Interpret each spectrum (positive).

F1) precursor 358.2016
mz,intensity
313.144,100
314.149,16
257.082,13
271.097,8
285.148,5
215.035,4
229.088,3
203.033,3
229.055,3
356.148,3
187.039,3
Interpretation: Composition C21H28NO4+; not identified further. (p = 0.96). Retention 405 s.
Peaks:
  215.035 = C12H7O4+
  257.082 = C15H13O4+
  271.097 = C16H15O4+ loss of C5H13N
  285.148 = C18H21O3+ loss of C3H7NO
  313.144 = C19H21O4+ loss of C2H7N

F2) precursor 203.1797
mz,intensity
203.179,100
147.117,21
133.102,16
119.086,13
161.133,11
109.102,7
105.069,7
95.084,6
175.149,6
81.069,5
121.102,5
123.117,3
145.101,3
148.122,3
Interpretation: Composition C15H23+; not identified further. (p = 1.00). Retention 483 s.
Peaks:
  81.069 = C6H9+
  95.084 = C7H11+
  105.069 = C8H9+ loss of C7H14
  109.102 = C8H13+ loss of C7H10
  119.086 = C9H11+ loss of C6H12
  121.102 = C9H13+ loss of C6H10
  123.117 = C9H15+ loss of C6H8
  133.102 = C10H13+ loss of C5H10
  145.101 = C11H13+ loss of C4H10
  147.117 = C11H15+ loss of C4H8
  161.133 = C12H17+ loss of C3H6
  175.149 = C13H19+ loss of C2H4
  203.179 = C15H23+ (precursor)

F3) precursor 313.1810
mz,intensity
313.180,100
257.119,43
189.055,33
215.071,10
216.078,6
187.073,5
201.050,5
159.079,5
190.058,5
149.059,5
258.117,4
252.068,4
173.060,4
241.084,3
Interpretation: Ion C20H25O3+, likely [M+H]+ of C20H24O3; structure open. (p = 0.91). Retention 512 s.
Peaks:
  149.059 = C9H9O2+
  159.079 = C11H11O+
  173.060 = C11H9O2+
  189.055 = C11H9O3+
  215.071 = C13H11O3+ loss of C7H14
  257.119 = C16H17O3+ loss of C4H8
  313.180 = C20H25O3+ (precursor)

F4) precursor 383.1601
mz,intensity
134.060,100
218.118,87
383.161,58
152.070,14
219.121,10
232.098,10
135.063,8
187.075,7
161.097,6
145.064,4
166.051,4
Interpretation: Ion C21H23N2O5+, likely [M+H]+ of C21H22N2O5; structure open. (p = 0.95). Retention 438 s.
Peaks:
  134.060 = C8H8NO+
  145.064 = C10H9O+
  152.070 = C8H10NO2+
  161.097 = C11H13O+
  166.051 = C8H8NO3+
  187.075 = C12H11O2+
  218.118 = C13H16NO2+
  232.098 = C13H14NO3+
  383.161 = C21H23N2O5+ (precursor)

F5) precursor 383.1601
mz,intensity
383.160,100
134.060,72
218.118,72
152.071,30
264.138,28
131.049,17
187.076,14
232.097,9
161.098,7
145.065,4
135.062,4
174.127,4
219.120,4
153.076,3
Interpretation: Ion C21H23N2O5+, likely [M+H]+ of C21H22N2O5; structure open. (p = 0.91). Retention 428 s.
Peaks:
  131.049 = C9H7O+
  134.060 = C8H8NO+
  145.065 = C10H9O+
  152.071 = C8H10NO2+
  174.127 = C12H16N+
  187.076 = C12H11O2+
  218.118 = C13H16NO2+
  232.097 = C13H14NO3+
  264.138 = C18H18NO+
  383.160 = C21H23N2O5+ (precursor)

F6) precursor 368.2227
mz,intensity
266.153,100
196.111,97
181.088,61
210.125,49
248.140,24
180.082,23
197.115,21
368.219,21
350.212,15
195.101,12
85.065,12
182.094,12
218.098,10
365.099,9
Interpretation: Composition C23H30NO3+; not identified further. (p = 0.99). Retention 510 s.
Peaks:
  85.065 = C5H9O+
  180.082 = C13H10N+
  181.088 = C10H13O3+
  195.101 = C11H15O3+
  196.111 = C14H14N+
  266.153 = C18H20NO+
  350.212 = C23H28NO2+ loss of H2O
  368.219 = C23H30NO3+ (precursor)

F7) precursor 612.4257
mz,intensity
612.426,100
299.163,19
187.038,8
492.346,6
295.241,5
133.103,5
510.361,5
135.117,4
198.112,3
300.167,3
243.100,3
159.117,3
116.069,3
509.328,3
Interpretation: Tentative composition C37H58NO6+. (p = 0.78). Retention 436 s.
Peaks:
  133.103 = C10H13+
  135.117 = C10H15+
  159.117 = C12H15+
  187.038 = C11H7O3+
  198.112 = C10H16NO3+
  243.100 = C15H15O3+
  295.241 = C22H31+
  299.163 = C19H23O3+
  492.346 = C32H46NO3+
  509.328 = C32H45O5+
  510.361 = C32H48NO4+
  612.426 = C37H58NO6+ (precursor)

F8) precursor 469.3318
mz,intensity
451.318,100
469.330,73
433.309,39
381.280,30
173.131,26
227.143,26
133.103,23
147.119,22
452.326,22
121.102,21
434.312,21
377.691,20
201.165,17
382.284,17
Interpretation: Composition C30H45O4+; not identified further. (p = 0.99). Retention 439 s.
Peaks:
  121.102 = C9H13+
  133.103 = C10H13+
  201.165 = C15H21+
  227.143 = C16H19O+
  381.280 = C26H37O2+ loss of C4H8O2
  433.309 = C30H41O2+ loss of 2 H2O
  451.318 = C30H43O3+ loss of H2O
  469.330 = C30H45O4+ (precursor)
Chance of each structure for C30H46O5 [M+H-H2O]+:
  11-Anhydro-16-oxoalisol A, CC(CC(O)C(O)C(C)(C)O)C1=C2C=CC3C4(C)CCC(=O)C(C)(C)C4CCC3(C)C2(C)CC1=O (0.43)
  none of these (0.57)

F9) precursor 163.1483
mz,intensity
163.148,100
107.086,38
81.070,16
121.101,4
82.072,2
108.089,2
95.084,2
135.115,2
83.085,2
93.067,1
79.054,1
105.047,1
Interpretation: Composition C12H19+; not identified further. (p = 1.00). Retention 477 s.
Peaks:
  81.070 = C6H9+ loss of C6H10
  83.085 = C6H11+ loss of C6H8
  107.086 = C8H11+ loss of C4H8
  121.101 = C9H13+ loss of C3H6
  163.148 = C12H19+ (precursor)

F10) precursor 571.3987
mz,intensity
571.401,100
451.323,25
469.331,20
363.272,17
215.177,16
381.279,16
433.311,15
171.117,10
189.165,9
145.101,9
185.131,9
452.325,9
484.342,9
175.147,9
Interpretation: Composition C35H55O6+; not identified further. (p = 0.99). Retention 435 s.
Peaks:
  145.101 = C11H13+
  171.117 = C13H15+
  175.147 = C13H19+
  185.131 = C14H17+
  189.165 = C14H21+
  381.279 = C26H37O2+
  451.323 = C30H43O3+
  469.331 = C30H45O4+
  571.401 = C35H55O6+ (precursor)

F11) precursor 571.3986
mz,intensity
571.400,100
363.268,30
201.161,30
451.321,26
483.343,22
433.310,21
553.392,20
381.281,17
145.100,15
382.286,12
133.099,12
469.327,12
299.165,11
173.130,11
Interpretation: Composition C35H55O6+; not identified further. (p = 0.99). Retention 436 s.
Peaks:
  145.100 = C11H13+
  299.165 = C19H23O3+
  363.268 = C26H35O+
  381.281 = C26H37O2+
  451.321 = C30H43O3+
  553.392 = C35H53O5+ loss of H2O
  571.400 = C35H55O6+ (precursor)

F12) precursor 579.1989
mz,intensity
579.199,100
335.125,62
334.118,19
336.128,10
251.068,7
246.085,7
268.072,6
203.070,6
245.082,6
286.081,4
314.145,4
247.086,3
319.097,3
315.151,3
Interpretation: Ion C33H32NaO8+, likely [M+Na]+ of C33H32O8; structure open. (p = 0.93). Retention 480 s.
Peaks:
  245.082 = C14H13O4+
  251.068 = C14H12NaO3+
  579.199 = C33H32NaO8+ (precursor)
Chance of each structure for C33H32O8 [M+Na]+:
  C=CC(C)(C)c1c2c(c(OC3c4c(ccc5ccc(=O)oc45)OC(C)(C)C3O)c3ccc(=O)oc13)C=CC(C)(C)O2 (0.09)
  C=CC(C)(C)c1c2c(cc3ccc(=O)oc13)C(OC1c3c(ccc4ccc(=O)oc34)OC(C)(C)C1O)=CC(C)(C)O2 (0.03)
  none of these (0.88)

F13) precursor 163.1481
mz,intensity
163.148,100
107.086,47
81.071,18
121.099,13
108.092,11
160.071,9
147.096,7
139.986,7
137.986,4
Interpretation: Composition C12H19+; not identified further. (p = 1.00). Retention 427 s.
Peaks:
  81.071 = C6H9+ loss of C6H10
  107.086 = C8H11+ loss of C4H8
  163.148 = C12H19+ (precursor)

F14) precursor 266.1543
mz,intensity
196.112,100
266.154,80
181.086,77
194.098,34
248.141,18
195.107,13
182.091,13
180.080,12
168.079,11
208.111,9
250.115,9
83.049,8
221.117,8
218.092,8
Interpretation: Composition C18H20NO+; not identified further. (p = 1.00). Retention 425 s.
Peaks:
  83.049 = C5H7O+
  180.080 = C13H10N+ loss of C5H10O
  194.098 = C14H12N+ loss of C4H8O
  196.112 = C14H14N+ loss of C4H6O
  208.111 = C15H14N+ loss of C3H6O
  266.154 = C18H20NO+ (precursor)

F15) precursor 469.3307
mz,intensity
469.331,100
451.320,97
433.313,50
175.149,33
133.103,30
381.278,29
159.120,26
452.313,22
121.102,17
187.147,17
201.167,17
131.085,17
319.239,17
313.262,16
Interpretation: Composition C30H45O4+; not identified further. (p = 0.97). Retention 440 s.
Peaks:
  121.102 = C9H13+
  131.085 = C10H11+
  175.149 = C13H19+
  187.147 = C14H19+
  381.278 = C26H37O2+ loss of C4H8O2
  433.313 = C30H41O2+ loss of 2 H2O
  451.320 = C30H43O3+ loss of H2O
  469.331 = C30H45O4+ (precursor)

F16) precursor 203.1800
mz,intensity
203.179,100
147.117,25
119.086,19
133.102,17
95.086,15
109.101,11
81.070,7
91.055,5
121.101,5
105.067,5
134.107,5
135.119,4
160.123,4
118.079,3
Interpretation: Composition C15H23+; not identified further. (p = 1.00). Retention 477 s.
Peaks:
  81.070 = C6H9+
  91.055 = C7H7+
  95.086 = C7H11+
  109.101 = C8H13+ loss of C7H10
  119.086 = C9H11+ loss of C6H12
  121.101 = C9H13+ loss of C6H10
  133.102 = C10H13+ loss of C5H10
  147.117 = C11H15+ loss of C4H8
  203.179 = C15H23+ (precursor)

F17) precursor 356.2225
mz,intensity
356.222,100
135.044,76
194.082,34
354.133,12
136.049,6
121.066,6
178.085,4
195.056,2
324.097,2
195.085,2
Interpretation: Composition C22H30NO3+; not identified further. (p = 0.93). Retention 417 s.
Peaks:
  121.066 = C8H9O+
  135.044 = C8H7O2+
  178.085 = C10H12NO2+
  194.082 = C10H12NO3+
  356.222 = C22H30NO3+ (precursor)

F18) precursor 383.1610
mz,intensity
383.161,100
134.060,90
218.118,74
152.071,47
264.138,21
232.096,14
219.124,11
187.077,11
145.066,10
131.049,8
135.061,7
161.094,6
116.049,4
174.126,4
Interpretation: Ion C21H23N2O5+, likely [M+H]+ of C21H22N2O5; structure open. (p = 0.92). Retention 429 s.
Peaks:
  116.049 = C8H6N+
  131.049 = C9H7O+
  134.060 = C8H8NO+
  145.066 = C10H9O+
  152.071 = C8H10NO2+
  161.094 = C6H13N2O3+
  187.077 = C12H11O2+
  218.118 = C13H16NO2+
  232.096 = C13H14NO3+
  264.138 = C18H18NO+
  383.161 = C21H23N2O5+ (precursor)

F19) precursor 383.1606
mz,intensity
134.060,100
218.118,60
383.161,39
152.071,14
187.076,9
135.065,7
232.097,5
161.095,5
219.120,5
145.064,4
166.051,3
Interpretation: Ion C21H23N2O5+, likely [M+H]+ of C21H22N2O5; structure open. (p = 0.95). Retention 436 s.
Peaks:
  134.060 = C8H8NO+
  145.064 = C10H9O+
  152.071 = C8H10NO2+
  161.095 = C11H13O+
  187.076 = C12H11O2+
  218.118 = C13H16NO2+
  232.097 = C13H14NO3+
  383.161 = C21H23N2O5+ (precursor)

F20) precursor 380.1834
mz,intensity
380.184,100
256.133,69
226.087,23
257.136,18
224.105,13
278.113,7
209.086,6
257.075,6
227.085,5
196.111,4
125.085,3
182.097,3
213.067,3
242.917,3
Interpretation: Ion C21H27NNaO4+, likely [M+Na]+ of C21H27NO4; structure open. Likely class: Quinolines and derivatives. (p = 0.91). Retention 449 s.
Peaks:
  224.105 = C13H15NNaO+
  226.087 = C14H12NO2+
  227.085 = C18H11+
  380.184 = C21H27NNaO4+ (precursor)

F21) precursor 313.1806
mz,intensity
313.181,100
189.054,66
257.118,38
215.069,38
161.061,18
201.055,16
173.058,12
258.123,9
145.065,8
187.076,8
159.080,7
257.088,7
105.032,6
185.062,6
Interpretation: Ion C20H25O3+, likely [M+H]+ of C20H24O3; structure open. (p = 0.92). Retention 513 s.
Peaks:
  145.065 = C10H9O+
  159.080 = C11H11O+
  161.061 = C10H9O2+
  187.076 = C12H11O2+
  189.054 = C11H9O3+
  201.055 = C12H9O3+
  215.069 = C13H11O3+ loss of C7H14
  257.118 = C16H17O3+ loss of C4H8
  313.181 = C20H25O3+ (precursor)

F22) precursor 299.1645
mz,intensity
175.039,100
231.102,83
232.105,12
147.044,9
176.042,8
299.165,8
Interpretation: Composition C19H23O3+; not identified further. (p = 1.00). Retention 486 s.
Peaks:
  147.044 = C9H7O2+
  175.039 = C10H7O3+
  231.102 = C14H15O3+ loss of C5H8
  299.165 = C19H23O3+ (precursor)

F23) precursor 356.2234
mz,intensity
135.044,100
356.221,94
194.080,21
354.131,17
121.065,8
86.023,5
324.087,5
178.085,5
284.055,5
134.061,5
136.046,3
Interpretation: Composition C22H30NO3+; not identified further. (p = 0.93). Retention 416 s.
Peaks:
  86.023 = C3H4NO2+
  121.065 = C8H9O+
  134.061 = C8H8NO+
  135.044 = C8H7O2+
  178.085 = C10H12NO2+
  194.080 = C10H12NO3+
  356.221 = C22H30NO3+ (precursor)

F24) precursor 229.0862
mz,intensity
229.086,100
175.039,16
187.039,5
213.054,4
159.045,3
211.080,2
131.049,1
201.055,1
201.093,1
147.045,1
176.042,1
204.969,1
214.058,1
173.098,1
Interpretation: Ion C14H13O3+, likely [M+H]+ of C14H12O3; structure open. (p = 0.94). Retention 526 s.
Peaks:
  131.049 = C9H7O+ loss of C5H6O2
  147.045 = C9H7O2+ loss of C5H6O
  159.045 = C10H7O2+ loss of C4H6O
  173.098 = C12H13O+ loss of C2O2
  175.039 = C10H7O3+ loss of C4H6
  187.039 = C11H7O3+ loss of C3H6
  201.055 = C12H9O3+ loss of C2H4
  213.054 = C13H9O3+ loss of CH4
  229.086 = C14H13O3+ (precursor)
Chance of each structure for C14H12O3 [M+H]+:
  Seselin, CC1(C)C=Cc2c(ccc3ccc(=O)oc23)O1 (0.09)
  Xanthyletin, CC1(C)C=Cc2cc3ccc(=O)oc3cc2O1 (0.09)
  none of these (0.82)

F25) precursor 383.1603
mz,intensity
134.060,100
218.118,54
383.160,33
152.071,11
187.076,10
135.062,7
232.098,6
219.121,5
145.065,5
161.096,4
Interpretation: Ion C21H23N2O5+, likely [M+H]+ of C21H22N2O5; structure open. (p = 0.95). Retention 437 s.
Peaks:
  134.060 = C8H8NO+
  145.065 = C10H9O+
  152.071 = C8H10NO2+
  161.096 = C11H13O+
  187.076 = C12H11O2+
  218.118 = C13H16NO2+
  232.098 = C13H14NO3+
  383.160 = C21H23N2O5+ (precursor)

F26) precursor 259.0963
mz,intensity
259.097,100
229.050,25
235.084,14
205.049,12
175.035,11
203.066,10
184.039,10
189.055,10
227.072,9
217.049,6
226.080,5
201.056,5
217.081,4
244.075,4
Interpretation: Ion C15H15O4+, likely [M+H]+ of C15H14O4; structure open. (p = 0.90). Retention 423 s.
Peaks:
  189.055 = C11H9O3+ loss of C4H6O
  201.056 = C12H9O3+ loss of C3H6O
  205.049 = C11H9O4+ loss of C4H6
  217.049 = C12H9O4+ loss of C3H6
  227.072 = C14H11O3+ loss of CH4O
  229.050 = C13H9O4+ loss of C2H6
  259.097 = C15H15O4+ (precursor)
Chance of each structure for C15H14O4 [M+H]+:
  Xanthoxyletin, COc1c2c(cc3oc(=O)ccc13)OC(C)(C)C=C2 (0.06)
  Alloxanthoxyletin, COc1cc2oc(=O)ccc2c2c1C=CC(C)(C)O2 (0.05)
  5-Methoxyseselin, COc1cc2c(c3oc(=O)ccc13)C=CC(C)(C)O2 (0.03)
  none of these (0.86)

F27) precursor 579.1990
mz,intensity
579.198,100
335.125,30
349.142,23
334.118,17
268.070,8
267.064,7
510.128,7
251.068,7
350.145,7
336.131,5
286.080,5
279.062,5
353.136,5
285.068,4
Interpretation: Ion C33H32NaO8+, likely [M+Na]+ of C33H32O8; structure open. (p = 0.93). Retention 484 s.
Peaks:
  251.068 = C14H12NaO3+
  279.062 = C15H12NaO4+
  335.125 = C19H20NaO4+
  579.198 = C33H32NaO8+ (precursor)
Chance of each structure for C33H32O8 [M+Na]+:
  C=CC(C)(C)c1c2c(c(OC3c4c(ccc5ccc(=O)oc45)OC(C)(C)C3O)c3ccc(=O)oc13)C=CC(C)(C)O2 (0.09)
  C=CC(C)(C)c1c2c(cc3ccc(=O)oc13)C(OC1c3c(ccc4ccc(=O)oc34)OC(C)(C)C1O)=CC(C)(C)O2 (0.03)
  none of these (0.88)

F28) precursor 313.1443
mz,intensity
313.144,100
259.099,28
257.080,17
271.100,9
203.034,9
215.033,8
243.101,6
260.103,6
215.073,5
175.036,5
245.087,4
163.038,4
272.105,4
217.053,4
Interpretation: Ion C19H21O4+, likely [M+H]+ of C19H20O4; structure open. (p = 0.98). Retention 413 s.
Peaks:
  163.038 = C9H7O3+
  203.034 = C11H7O4+
  215.033 = C12H7O4+ loss of C7H14
  243.101 = C15H15O3+ loss of C4H6O
  257.080 = C15H13O4+ loss of C4H8
  259.099 = C15H15O4+ loss of C4H6
  313.144 = C19H21O4+ (precursor)
Chance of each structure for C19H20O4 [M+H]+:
  C=CC(C)(C)c1c2c(c(O)c3ccc(=O)oc13)C=CC(C)(C)O2 (0.30)
  none of these (0.70)

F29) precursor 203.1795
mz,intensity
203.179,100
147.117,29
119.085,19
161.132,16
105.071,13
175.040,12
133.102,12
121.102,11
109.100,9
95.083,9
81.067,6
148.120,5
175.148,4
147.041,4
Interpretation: Composition C15H23+; not identified further. (p = 1.00). Retention 479 s.
Peaks:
  105.071 = C8H9+ loss of C7H14
  109.100 = C8H13+ loss of C7H10
  119.085 = C9H11+ loss of C6H12
  121.102 = C9H13+ loss of C6H10
  133.102 = C10H13+ loss of C5H10
  147.117 = C11H15+ loss of C4H8
  161.132 = C12H17+ loss of C3H6
  175.148 = C13H19+ loss of C2H4
  203.179 = C15H23+ (precursor)

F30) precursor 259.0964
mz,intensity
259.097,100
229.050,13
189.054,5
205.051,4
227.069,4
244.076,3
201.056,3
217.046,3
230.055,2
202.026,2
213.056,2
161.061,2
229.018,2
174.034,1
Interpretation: Composition C15H15O4+; not identified further. (p = 1.00). Retention 415 s.
Peaks:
  161.061 = C10H9O2+ loss of C5H6O2
  189.054 = C11H9O3+ loss of C4H6O
  201.056 = C12H9O3+ loss of C3H6O
  205.051 = C11H9O4+ loss of C4H6
  213.056 = C13H9O3+ loss of C2H6O
  227.069 = C14H11O3+ loss of CH4O
  229.050 = C13H9O4+ loss of C2H6
  259.097 = C15H15O4+ (precursor)

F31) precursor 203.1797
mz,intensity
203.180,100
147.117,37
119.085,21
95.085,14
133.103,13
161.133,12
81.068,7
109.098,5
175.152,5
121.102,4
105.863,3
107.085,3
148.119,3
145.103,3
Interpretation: Composition C15H23+; not identified further. (p = 1.00). Retention 484 s.
Peaks:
  95.085 = C7H11+
  107.085 = C8H11+ loss of C7H12
  119.085 = C9H11+ loss of C6H12
  121.102 = C9H13+ loss of C6H10
  133.103 = C10H13+ loss of C5H10
  145.103 = C11H13+ loss of C4H10
  147.117 = C11H15+ loss of C4H8
  161.133 = C12H17+ loss of C3H6
  203.180 = C15H23+ (precursor)

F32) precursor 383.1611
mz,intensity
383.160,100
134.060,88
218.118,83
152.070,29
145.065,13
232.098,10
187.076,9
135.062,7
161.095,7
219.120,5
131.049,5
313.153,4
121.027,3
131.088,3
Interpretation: Ion C21H23N2O5+, likely [M+H]+ of C21H22N2O5; structure open. (p = 0.92). Retention 430 s.
Peaks:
  131.049 = C9H7O+
  134.060 = C8H8NO+
  145.065 = C10H9O+
  152.070 = C8H10NO2+
  187.076 = C12H11O2+
  218.118 = C13H16NO2+
  232.098 = C13H14NO3+
  313.153 = C18H21N2O3+ loss of C3H2O2
  383.160 = C21H23N2O5+ (precursor)

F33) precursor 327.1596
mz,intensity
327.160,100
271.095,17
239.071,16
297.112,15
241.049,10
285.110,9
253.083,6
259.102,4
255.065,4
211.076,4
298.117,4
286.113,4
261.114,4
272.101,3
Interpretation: Ion C20H23O4+, likely [M+H]+ of C20H22O4; structure open. (p = 0.94). Retention 476 s.
Peaks:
  211.076 = C14H11O2+
  239.071 = C15H11O3+ loss of C5H12O
  241.049 = C14H9O4+ loss of C6H14
  255.065 = C15H11O4+ loss of C5H12
  261.114 = C15H17O4+ loss of C5H6
  271.095 = C16H15O4+ loss of C4H8
  285.110 = C17H17O4+ loss of C3H6
  297.112 = C18H17O4+ loss of C2H6
  327.160 = C20H23O4+ (precursor)
Chance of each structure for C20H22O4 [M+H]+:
  Dentatin, C=CC(C)(C)c1c2c(c(OC)c3ccc(=O)oc13)C=CC(C)(C)O2 (0.16)
  C=CC(C)(C)c1c(OC)c2c(c3ccc(=O)oc13)OC(C)(C)C=C2 (0.16)
  none of these (0.68)

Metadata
Species: Citrus sinensis
Mass spectrometer: maXis 4G
Preparation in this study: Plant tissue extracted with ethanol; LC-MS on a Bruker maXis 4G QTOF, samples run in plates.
Material: Roots
Hlb disease rating: 2.5
Health: Unclassified
Genotype: rootstock: Swingle
Strain: Valencia
Dataset: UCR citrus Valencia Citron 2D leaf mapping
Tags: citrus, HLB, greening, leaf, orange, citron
